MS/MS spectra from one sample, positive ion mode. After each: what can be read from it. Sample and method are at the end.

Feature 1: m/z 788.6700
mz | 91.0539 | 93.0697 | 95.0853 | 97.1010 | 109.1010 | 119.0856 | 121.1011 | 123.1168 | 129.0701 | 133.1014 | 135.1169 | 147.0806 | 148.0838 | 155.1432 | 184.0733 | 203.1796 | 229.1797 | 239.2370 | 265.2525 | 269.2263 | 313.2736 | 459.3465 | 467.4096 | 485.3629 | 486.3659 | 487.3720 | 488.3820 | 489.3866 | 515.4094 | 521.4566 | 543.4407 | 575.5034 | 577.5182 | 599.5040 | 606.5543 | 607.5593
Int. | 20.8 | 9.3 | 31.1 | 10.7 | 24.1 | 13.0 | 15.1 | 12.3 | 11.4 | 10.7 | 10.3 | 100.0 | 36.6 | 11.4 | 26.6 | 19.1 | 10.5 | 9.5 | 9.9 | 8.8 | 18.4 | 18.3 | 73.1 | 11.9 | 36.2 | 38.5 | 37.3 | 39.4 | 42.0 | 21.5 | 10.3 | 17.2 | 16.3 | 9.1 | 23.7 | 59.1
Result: [M+NH4]+ of TG 46:4, C49H86O6 (rule-based lipid annotation). It comes off at 1548 s.

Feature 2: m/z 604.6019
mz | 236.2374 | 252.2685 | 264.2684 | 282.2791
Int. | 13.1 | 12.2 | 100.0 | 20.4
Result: Cer 18:1;O2/22:0, C40H79NO3, [M+H-H2O]+; ceramide by its class-specific fragments. It comes off at 1466 s.

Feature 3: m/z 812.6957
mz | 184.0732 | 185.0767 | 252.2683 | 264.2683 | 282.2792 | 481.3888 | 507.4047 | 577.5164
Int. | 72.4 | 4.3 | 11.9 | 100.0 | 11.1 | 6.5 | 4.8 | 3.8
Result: HexCer 18:1;O2/24:0, C48H93NO8, [M+H]+; hexosylceramide by its class-specific fragments. It comes off at 1464 s.

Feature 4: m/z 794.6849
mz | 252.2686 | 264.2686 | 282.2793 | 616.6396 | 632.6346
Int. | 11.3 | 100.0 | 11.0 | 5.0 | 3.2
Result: Ion C48H92NO7+, likely [M+H-H2O]+ of C48H93NO8; structure open. Class: Sphingolipids. It comes off at 1464 s.

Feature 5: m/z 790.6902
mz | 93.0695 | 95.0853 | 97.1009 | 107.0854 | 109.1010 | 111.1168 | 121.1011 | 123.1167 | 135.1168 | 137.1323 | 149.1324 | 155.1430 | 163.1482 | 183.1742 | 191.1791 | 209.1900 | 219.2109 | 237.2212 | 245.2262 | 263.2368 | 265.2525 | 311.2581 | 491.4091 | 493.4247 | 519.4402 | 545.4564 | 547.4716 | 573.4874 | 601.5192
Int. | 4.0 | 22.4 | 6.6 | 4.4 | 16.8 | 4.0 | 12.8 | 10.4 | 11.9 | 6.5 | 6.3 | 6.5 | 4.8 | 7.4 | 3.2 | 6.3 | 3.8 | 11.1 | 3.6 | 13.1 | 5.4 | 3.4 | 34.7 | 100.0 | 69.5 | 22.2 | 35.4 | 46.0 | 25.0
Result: [M+NH4]+ of TG 46:3, C49H88O6 (rule-based lipid annotation). It comes off at 1557 s.

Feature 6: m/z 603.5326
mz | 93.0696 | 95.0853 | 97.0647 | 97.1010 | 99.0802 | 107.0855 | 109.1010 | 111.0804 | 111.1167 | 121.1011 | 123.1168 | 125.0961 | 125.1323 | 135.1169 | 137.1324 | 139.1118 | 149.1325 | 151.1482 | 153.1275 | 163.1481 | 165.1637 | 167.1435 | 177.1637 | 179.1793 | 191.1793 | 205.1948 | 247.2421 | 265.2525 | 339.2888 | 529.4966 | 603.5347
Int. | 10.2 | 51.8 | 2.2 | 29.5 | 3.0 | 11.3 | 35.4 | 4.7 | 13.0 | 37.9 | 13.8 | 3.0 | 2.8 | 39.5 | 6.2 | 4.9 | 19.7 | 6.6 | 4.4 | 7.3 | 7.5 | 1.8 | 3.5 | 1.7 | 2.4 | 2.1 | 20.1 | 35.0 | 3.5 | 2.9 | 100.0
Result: Ion C39H71O4+, likely [M+H-H2O]+ of C39H72O5; structure open. It comes off at 1397 s.

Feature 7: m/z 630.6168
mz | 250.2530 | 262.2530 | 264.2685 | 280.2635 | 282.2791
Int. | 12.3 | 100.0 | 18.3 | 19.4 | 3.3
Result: Ion formula C42H80NO2+; adduct and structure open. It comes off at 1474 s.

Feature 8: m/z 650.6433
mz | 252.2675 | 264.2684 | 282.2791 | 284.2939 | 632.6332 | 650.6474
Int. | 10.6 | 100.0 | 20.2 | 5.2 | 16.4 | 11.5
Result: Head-group and chain ions give ceramide: Cer 18:1;O2/24:0, C42H83NO3, [M+H]+. It comes off at 1513 s.

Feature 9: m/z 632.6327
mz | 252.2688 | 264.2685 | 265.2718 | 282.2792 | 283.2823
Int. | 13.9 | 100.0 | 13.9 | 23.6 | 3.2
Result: Ion formula C42H82NO2+; adduct and structure open. It comes off at 1513 s.

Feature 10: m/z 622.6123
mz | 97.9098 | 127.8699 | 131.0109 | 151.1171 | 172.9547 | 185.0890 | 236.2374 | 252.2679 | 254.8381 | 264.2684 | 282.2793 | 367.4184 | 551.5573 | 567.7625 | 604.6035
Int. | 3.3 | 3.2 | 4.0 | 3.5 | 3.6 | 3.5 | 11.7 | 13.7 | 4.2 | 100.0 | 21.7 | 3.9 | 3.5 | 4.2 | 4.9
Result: Cer 18:1;O2/22:0, C40H79NO3, [M+H]+; ceramide by its class-specific fragments. It comes off at 1466 s.

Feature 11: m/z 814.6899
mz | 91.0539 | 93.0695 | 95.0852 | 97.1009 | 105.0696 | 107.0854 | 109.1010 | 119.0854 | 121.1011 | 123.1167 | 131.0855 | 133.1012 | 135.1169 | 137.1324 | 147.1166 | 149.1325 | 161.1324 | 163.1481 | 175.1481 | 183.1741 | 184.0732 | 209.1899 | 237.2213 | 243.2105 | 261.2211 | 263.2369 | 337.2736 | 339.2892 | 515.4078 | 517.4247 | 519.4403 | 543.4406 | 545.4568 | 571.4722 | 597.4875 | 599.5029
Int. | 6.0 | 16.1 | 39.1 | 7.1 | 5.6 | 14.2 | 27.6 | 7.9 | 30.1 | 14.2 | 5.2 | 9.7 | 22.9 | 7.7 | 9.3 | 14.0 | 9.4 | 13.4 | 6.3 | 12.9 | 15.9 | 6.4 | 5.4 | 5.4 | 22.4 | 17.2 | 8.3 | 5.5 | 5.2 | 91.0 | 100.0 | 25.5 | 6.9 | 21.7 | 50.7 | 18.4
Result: triacylglycerol; TG 48:5; C51H88O6; [M+NH4]+. It comes off at 1535 s.

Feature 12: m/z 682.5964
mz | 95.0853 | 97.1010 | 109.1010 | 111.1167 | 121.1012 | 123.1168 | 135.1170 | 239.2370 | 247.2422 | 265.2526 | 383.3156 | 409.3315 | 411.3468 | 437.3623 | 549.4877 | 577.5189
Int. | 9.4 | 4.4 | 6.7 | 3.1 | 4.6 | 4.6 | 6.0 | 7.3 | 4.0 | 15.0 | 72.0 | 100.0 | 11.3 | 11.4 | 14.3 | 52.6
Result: triacylglycerol; TG 38:1; C41H76O6; [M+NH4]+. It comes off at 1476 s.

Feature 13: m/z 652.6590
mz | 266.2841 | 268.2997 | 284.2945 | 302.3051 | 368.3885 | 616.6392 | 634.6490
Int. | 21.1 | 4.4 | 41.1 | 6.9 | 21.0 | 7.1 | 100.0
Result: Cer 42:0;O2, C42H85NO3, [M+H]+ (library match). It comes off at 1533 s.

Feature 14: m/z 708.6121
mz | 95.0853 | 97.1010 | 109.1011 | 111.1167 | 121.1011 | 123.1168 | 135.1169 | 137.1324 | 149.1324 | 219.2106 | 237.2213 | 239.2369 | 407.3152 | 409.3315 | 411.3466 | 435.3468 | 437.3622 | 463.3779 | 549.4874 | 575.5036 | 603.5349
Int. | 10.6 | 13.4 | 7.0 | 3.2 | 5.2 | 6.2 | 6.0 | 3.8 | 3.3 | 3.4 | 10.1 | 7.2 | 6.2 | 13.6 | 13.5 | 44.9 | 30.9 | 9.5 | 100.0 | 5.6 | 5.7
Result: triacylglycerol; TG 40:2; C43H78O6; [M+NH4]+. It comes off at 1491 s.

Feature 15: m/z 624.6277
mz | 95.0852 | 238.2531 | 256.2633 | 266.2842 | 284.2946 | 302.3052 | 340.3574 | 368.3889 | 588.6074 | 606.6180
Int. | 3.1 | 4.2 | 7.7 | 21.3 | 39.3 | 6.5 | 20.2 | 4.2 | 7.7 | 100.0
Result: Lipid Cer 40:0;O2 (C40H81NO3, [M+H]+), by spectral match. Only the total of carbons and double bonds is known. It comes off at 1488 s.

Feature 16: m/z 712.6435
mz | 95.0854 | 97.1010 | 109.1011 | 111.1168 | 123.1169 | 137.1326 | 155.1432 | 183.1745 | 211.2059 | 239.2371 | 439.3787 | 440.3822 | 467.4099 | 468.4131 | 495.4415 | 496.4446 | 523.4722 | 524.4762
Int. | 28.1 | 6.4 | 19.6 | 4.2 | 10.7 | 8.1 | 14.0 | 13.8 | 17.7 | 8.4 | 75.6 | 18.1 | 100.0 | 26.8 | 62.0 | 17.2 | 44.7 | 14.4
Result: Lipid: TG 40:0 (C43H82O6, [M+NH4]+). It comes off at 1550 s.

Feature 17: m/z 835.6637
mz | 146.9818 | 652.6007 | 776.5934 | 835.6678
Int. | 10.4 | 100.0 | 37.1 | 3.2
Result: [M+Na]+ of SM 42:2;O2, C47H93N2O6P. It comes off at 1398 s.

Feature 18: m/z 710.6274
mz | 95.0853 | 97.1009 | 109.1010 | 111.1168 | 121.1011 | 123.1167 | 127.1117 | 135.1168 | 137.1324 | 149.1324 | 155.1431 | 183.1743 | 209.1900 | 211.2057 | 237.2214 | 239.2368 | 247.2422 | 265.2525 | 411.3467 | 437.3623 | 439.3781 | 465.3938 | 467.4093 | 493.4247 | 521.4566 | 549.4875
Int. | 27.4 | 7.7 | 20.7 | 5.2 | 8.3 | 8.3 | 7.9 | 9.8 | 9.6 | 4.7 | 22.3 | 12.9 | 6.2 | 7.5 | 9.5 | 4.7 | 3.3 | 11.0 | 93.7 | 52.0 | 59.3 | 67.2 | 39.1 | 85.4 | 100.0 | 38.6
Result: [M+NH4]+ of TG 40:1, C43H80O6 (rule-based lipid annotation). It comes off at 1511 s.

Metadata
Sample origin: Homo sapiens
Acquired on: LTQ Velos ETD
Clinical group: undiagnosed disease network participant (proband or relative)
Material: blood plasma
Method: LC-MS/MS lipidomics positive mode
Study: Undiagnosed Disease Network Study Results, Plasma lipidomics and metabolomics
